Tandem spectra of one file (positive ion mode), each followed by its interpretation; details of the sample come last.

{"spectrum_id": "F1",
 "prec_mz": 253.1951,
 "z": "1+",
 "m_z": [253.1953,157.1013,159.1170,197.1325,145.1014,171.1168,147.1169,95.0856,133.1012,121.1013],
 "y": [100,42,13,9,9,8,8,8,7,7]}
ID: Composition C19H25+; not identified further. Estimated probability 1.00. tR 6.5 min.

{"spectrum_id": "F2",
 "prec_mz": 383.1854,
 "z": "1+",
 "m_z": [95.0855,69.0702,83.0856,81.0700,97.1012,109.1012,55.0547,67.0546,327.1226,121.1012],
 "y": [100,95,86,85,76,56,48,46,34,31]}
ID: Best ion formula, uncertain: C23H27O5+. Estimated probability 0.54. tR 6.4 min.

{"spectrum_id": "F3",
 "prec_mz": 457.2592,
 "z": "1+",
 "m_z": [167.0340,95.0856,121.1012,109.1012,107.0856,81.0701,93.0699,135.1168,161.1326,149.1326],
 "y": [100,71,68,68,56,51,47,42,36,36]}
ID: Composition C27H37O6+; not identified further. Estimated probability 0.98. tR 6.6 min.

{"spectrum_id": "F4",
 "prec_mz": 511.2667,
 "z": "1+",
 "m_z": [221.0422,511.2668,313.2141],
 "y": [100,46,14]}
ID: Composition C28H40NaO7+; not identified further. Another ion of the same compound would help confirm this. Estimated probability 0.97. tR 6.8 min.

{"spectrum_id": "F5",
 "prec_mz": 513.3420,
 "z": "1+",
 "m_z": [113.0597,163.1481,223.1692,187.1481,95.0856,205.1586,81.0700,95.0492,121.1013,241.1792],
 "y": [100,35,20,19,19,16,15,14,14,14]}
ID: Composition C28H49O8+; not identified further. Estimated probability 0.97. tR 6.5 min.

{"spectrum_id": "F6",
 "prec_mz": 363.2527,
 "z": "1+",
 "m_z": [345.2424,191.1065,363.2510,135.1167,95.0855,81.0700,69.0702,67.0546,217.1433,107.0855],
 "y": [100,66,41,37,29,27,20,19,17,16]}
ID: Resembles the [M+H-2H2O]+ spectrum of FA 18:2;O3 (m/z 293.2111); the precursor differs by +C4H6O. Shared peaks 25, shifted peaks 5. Ion formula C22H35O4+. The link is tentative. tR 6.3 min.

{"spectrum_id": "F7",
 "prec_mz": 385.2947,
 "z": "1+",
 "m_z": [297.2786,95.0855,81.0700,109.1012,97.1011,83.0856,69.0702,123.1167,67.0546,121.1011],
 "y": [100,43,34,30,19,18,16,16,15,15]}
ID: Best ion formula, uncertain: C22H41O5+. Estimated probability 0.54. tR 6.3 min.

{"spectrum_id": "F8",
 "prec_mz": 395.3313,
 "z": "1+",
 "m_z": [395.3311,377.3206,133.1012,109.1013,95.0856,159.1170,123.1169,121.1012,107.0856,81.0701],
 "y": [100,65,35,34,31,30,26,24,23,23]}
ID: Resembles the [M+H-H2O]+ spectrum of 24-oxocholesterol (LMST01010133) (CC(C)C(=O)CCC(C)C1CCC2C3CC=C4CC(O)CCC4(C)C3CCC12C, m/z 383.3308); the precursor differs by +C. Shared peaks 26, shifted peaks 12. That gives C28H43O+. The link is tentative. tR 6.6 min.

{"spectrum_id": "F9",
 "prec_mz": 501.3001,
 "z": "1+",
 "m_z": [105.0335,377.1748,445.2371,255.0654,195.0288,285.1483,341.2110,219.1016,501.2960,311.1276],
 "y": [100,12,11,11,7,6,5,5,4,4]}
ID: Composition C33H41O4+; not identified further. Estimated probability 0.98. tR 6.8 min.

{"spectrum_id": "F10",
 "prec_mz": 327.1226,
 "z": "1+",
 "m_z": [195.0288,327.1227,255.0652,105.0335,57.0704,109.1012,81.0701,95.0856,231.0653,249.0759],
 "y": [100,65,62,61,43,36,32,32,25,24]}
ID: Composition C19H19O5+; not identified further. Estimated probability 0.91. tR 6.4 min.

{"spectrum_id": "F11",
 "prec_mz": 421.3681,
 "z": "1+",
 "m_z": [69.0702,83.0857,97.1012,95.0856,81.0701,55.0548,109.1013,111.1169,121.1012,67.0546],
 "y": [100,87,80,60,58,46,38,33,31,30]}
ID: Best ion formula, uncertain: C27H49O3+. Estimated probability 0.59. tR 6.7 min.

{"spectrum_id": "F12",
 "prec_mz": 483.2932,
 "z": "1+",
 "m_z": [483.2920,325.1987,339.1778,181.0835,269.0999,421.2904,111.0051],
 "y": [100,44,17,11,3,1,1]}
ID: Likely formula C24H44O8 ([M+Na]+, ion C24H44NaO8+). Estimated probability 0.97. tR 6.6 min.

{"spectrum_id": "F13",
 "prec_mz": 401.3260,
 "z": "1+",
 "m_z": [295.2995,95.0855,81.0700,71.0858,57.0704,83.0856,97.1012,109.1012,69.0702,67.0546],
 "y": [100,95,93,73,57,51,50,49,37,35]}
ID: Likely formula C23H44O5 ([M+H]+, ion C23H45O5+). Estimated probability 0.94. tR 6.5 min.

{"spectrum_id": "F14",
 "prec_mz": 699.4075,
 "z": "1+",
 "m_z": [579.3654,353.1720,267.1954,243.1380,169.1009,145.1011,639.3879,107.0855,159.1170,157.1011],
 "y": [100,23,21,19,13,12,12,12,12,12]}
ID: Likely formula C38H60O10 ([M+Na]+, ion C38H60NaO10+). Likely class: Prenol lipids. Estimated probability 0.98. tR 6.5 min.

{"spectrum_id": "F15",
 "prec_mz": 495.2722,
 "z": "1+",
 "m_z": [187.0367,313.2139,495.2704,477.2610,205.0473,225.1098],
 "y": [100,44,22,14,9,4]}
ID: Likely formula C28H40O6 ([M+Na]+, ion C28H40NaO6+). Estimated probability 0.95. tR 6.7 min.

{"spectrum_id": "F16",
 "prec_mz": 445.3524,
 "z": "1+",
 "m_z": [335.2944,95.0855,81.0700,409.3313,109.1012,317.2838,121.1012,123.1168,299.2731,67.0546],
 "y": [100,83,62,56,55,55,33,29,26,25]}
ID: Level 3: related to MG 18:1, with +C4H8O2 (+88.0524 Da). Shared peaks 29, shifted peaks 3. That gives C25H48O6 ([M+H]+). The scaffold is a hypothesis. tR 6.3 min.

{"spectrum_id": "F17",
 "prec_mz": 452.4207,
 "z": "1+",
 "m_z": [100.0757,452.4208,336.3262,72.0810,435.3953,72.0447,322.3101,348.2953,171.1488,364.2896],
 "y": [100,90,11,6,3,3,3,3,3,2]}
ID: Likely formula C27H53N3O2 ([M+H]+, ion C27H54N3O2+). Estimated probability 0.97. tR 6.5 min.
Chance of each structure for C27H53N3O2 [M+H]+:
CCCCCCCCC=CCCCCCCCC(=O)NCCCCNCCCNC(C)=O (in silico) 0.13
other 0.87

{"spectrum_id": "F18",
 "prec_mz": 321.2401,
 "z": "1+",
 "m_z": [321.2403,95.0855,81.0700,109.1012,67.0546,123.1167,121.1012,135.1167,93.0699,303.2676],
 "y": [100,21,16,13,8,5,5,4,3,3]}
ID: Composition C18H34NaO3+; not identified further. Another ion of the same compound would help confirm this. Estimated probability 0.96. tR 6.3 min.

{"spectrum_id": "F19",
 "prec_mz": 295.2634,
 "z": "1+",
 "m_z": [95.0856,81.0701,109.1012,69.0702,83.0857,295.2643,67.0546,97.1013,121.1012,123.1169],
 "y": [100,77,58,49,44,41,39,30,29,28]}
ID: Composition C19H35O2+; not identified further. Likely class: Fatty Acyls. Estimated probability 1.00. tR 6.8 min.

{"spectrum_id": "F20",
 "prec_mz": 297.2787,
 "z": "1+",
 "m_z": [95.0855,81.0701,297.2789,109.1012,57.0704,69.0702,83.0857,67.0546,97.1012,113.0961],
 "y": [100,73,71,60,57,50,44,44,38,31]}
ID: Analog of FA 22:1; mass difference -42.0470, -C3H6. (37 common, 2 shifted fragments) Formula C19H36O2, [M+H]+. Likely change: C3H6 fewer (shorter chain). tR 6.3 min.

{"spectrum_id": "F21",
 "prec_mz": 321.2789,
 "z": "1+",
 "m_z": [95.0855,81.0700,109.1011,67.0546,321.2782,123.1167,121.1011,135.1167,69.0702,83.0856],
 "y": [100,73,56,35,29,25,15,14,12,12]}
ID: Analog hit: FA 20:2 | [M+H]+ | delta +12.0000 | +C. (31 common, 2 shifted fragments) Likely C21H36O2, observed as [M+H]+. The scaffold is a hypothesis. tR 6.2 min.

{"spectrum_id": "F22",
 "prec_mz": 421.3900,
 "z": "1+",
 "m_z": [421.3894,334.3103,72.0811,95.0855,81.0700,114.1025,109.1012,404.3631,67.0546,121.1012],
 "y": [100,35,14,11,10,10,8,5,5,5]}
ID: Likely formula C25H48N4O ([M+H]+, ion C25H49N4O+). Estimated probability 0.86. tR 6.5 min.

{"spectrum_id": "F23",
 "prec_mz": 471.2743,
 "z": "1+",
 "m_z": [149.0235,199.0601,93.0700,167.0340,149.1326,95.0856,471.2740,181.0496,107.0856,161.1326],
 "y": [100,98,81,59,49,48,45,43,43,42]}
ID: Best ion formula, uncertain: C28H39O6+. Estimated probability 0.70. tR 6.8 min.

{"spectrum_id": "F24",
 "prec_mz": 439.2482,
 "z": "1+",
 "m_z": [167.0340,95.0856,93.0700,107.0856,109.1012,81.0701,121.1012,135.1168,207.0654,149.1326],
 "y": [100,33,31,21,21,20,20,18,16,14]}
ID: Composition C27H35O5+; not identified further. Another ion of the same compound would help confirm this. Estimated probability 0.96. tR 6.6 min.

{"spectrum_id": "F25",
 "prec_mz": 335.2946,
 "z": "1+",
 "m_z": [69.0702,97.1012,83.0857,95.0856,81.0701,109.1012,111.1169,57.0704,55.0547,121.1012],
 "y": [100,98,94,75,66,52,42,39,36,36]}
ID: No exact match. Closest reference: FA 22:1 ([M+H]+ 339.3258), shifted by -4.0313 (-H4). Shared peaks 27, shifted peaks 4. So [M+H]+ of C22H38O2. Reads as four fewer hydrogens (two more double bonds or rings). The link is tentative. tR 6.4 min.

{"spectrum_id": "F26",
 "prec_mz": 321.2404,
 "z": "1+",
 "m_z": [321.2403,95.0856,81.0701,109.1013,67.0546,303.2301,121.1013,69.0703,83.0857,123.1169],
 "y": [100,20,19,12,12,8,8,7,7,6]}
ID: Composition C18H34NaO3+; not identified further. Another ion of the same compound would help confirm this. Estimated probability 0.95. tR 6.7 min.

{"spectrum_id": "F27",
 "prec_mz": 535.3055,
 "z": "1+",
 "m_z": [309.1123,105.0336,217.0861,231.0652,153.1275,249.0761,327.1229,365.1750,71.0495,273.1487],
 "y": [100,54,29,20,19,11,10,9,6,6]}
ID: Composition C33H43O6+; not identified further. Estimated probability 0.93. tR 6.6 min.

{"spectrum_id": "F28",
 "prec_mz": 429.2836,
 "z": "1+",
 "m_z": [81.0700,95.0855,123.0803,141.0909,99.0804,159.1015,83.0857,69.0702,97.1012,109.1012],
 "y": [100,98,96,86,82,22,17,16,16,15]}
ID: Best ion formula, uncertain: C23H41O7+. Estimated probability 0.61. tR 6.3 min.

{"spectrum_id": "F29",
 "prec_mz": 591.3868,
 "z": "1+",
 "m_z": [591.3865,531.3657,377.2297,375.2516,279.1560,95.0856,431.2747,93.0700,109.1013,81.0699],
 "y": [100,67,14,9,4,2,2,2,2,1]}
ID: Likely formula C32H56O8 ([M+Na]+, ion C32H56NaO8+). Likely class: Prenol lipids. Estimated probability 0.94. tR 6.5 min.

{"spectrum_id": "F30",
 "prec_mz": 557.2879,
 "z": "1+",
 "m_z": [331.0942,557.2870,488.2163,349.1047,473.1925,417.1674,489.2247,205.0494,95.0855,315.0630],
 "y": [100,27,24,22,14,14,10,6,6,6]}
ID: Likely formula C33H42O6 ([M+Na]+, ion C33H42NaO6+). Estimated probability 0.97. tR 6.6 min.
Chance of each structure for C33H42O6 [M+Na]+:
C=C(C)C1CCC(C)(O)C1CC1=C2OC(C(C)(C)O)CC2(CC=C(C)C)C(=O)C(=C(O)c2ccccc2)C1=O 0.11
other 0.89

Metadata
Source given for the study: environmental samples
MS platform: Q Exactive
Preparation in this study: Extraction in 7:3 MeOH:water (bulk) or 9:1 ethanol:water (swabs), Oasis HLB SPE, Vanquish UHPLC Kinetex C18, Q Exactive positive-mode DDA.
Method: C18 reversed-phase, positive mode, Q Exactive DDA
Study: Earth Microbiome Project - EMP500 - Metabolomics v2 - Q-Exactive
